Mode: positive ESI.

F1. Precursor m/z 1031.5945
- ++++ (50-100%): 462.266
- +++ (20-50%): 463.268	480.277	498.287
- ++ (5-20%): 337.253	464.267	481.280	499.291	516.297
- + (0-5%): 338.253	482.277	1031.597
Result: Composition C52H91N2O14S2+; not identified further. tR 4.3 min.
Structure candidates for C26H45NO7S [2M+H]+, most likely first: Taurocholic acid, CC(CCC(=O)NCCS(=O)(=O)O)C1CCC2C3C(O)CC4CC(O)CCC4(C)C3CC(O)C12C: 0.30 | CC1CC(O)CC2CC(O)C3C(CC(O)C4(C)C(C(C)CCC(=O)NCCS(=O)(=O)O)CCC34)C12: 0.03 | none of these: 0.67

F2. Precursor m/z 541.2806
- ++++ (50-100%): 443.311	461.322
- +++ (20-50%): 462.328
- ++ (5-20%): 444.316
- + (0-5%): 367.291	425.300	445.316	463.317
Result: [M+Na]+ of C26H46O8S; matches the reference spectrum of CC(CCC(CCO)OS(=O)(=O)O)C1CCC2C3C(O)CC4CC(O)CCC4(C)C3CC(O)C12C. No standard was run, so an isomer is possible. tR 4.5 min.
Peak formulas, by exact mass: 461.322 C26H46NaO5+ loss of SO3 | 443.311 C26H44NaO4+ loss of H2O4S

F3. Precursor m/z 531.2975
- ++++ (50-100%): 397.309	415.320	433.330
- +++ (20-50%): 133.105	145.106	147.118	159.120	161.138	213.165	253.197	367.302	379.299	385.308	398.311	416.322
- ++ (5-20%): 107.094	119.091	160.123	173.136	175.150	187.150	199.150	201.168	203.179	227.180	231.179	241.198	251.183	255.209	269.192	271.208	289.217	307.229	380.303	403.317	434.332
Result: Level 3: related to the [M+H-H2O]+ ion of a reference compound, CC(CCC(CCO)OS(=O)(=O)O)C1CCC2C3C(O)CC4CC(O)CCC4(C)C3CC(O)C12C, with +CH2O (+30.0106 Da). Ion formula C27H47O8S+. Treat the relationship as a lead only. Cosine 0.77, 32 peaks. tR 4.5 min.
Peak formulas, by exact mass: 433.330 C27H45O4+ loss of H2O4S | 415.320 C24H47O3S+ | 403.317 C26H43O3+ | 397.309 C24H45O2S+ | 385.308 C26H41O2+ | 379.299 C24H43OS+ | 271.208 C16H31OS+ | 255.209 C19H27+ | 241.198 C15H29S+ | 231.179 C13H27OS+ | 213.165 C16H21+ | 201.168 C12H25S+ | 187.150 C11H23S+ | 175.150 C10H23S+ | 173.136 C10H21S+ | 159.120 C9H19S+ | 147.118 C8H19S+ | 133.105 C7H17S+

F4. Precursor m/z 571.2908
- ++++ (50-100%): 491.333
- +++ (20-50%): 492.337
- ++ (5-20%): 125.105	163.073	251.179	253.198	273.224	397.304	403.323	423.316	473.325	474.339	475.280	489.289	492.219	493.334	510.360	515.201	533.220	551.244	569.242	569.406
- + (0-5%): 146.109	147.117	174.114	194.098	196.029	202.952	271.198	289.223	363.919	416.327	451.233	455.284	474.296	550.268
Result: Composition C27H48NaO9S+; not identified further. Likely class: Steroids and steroid derivatives. tR 4.6 min.
Structure candidates for C27H48O9S [M+Na]+, most likely first: 5beta-scymnol sulfate, CC(CCC(O)C(CO)COS(=O)(=O)O)C1CCC2C3C(O)CC4CC(O)CCC4(C)C3CC(O)C12C: 0.16 | none of these: 0.84
Peak formulas, by exact mass: 491.333 C27H48NaO6+ loss of SO3 | 475.280 C26H44NaO4S+ loss of CH4O5 | 473.325 C27H46NaO5+ loss of H2O4S | 455.284 C25H43O5S+ | 397.304 C25H42NaO2+ | 273.224 C16H33OS+ | 163.073 C8H12NaO2+ | 147.117 C11H15+

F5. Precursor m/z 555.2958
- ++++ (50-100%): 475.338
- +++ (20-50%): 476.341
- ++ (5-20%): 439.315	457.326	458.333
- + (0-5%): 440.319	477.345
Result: Composition C27H48NaO8S+; not identified further. Likely class: Steroids and steroid derivatives. tR 4.7 min.
Peak formulas, by exact mass: 475.338 C27H48NaO5+ loss of SO3 | 457.326 C27H46NaO4+ loss of H2O4S

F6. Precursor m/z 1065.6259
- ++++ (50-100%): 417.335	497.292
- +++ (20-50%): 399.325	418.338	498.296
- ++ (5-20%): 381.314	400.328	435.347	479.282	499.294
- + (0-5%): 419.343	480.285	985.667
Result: Composition C54H97O16S2+; not identified further. tR 4.8 min.
Structure candidates for C27H48O8S [2M+H]+, most likely first: 5b-Cyprinol sulfate, CC(CCCC(CO)COS(=O)(=O)O)C1CCC2C3C(O)CC4CC(O)CCC4(C)C3CC(O)C12C: 0.24 | CC(CCCC(CO)COS(=O)(=O)O)C1CCC2C3C(O)CC4CC(O)CCC4(C)C3C(O)CC12C: 0.07 | CC(CCCC(C)(O)COS(=O)(=O)O)C1CCC2C3C(O)CC4CC(O)CCC4(C)C3CC(O)C12C: 0.03 | none of these: 0.66
Peak formulas, by exact mass: 417.335 C27H45O3+

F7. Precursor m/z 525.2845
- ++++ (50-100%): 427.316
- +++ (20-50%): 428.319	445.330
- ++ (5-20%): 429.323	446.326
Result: C26H46NaO7S+; most likely C26H46O7S as [M+Na]+. No structure assigned. tR 5.0 min.
Peak formulas, by exact mass: 445.330 C26H46NaO4+ loss of SO3 | 427.316 C26H44NaO3+ loss of H2O4S

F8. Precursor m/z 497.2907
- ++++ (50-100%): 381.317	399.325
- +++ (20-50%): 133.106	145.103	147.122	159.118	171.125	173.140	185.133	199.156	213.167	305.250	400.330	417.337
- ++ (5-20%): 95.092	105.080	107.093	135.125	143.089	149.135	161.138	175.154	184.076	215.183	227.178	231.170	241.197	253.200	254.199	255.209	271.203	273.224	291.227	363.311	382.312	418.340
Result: Composition C27H45O6S+; not identified further. tR 5.2 min.
Peak formulas, by exact mass: 417.337 C27H45O3+ loss of SO3 | 399.325 C27H43O2+ loss of H2O4S | 381.317 C24H45OS+ | 273.224 C16H33OS+ | 271.203 C19H27O+ | 255.209 C19H27+ | 253.200 C16H29S+ | 227.178 C17H23+ | 215.183 C13H27S+ | 213.167 C13H25S+ | 185.133 C14H17+ | 159.118 C9H19S+ | 145.103 C8H17S+ | 143.089 C8H15S+ | 133.106 C7H17S+

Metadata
Source given for the study: animalia
Instrument: maXis
Preparation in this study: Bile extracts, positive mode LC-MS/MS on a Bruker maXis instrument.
Method: positive mode LC-MS/MS, maXis
Material: bile
Dataset: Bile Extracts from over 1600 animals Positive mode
Tags: Bile Acids, Animals, Bile Salts
